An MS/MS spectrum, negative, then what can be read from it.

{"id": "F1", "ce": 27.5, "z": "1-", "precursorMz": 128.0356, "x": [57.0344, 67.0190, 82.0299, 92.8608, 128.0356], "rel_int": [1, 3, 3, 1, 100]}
Composition C5H6NO3-; not identified further. Estimated probability 0.92.
Assigned peaks: 57.0344 C3H5O- (loss of C2HNO2); 67.0190 C4H3O- (loss of CH3NO2); 82.0299 C4H4NO- (loss of CH2O2); 128.0356 C5H6NO3- (precursor)

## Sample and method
Source given for the study: Pithecellobium dulce
MS platform: Q Exactive
Study: Reference metabolome of Pithecellobium dulce, several tissues, redundant spectra removed
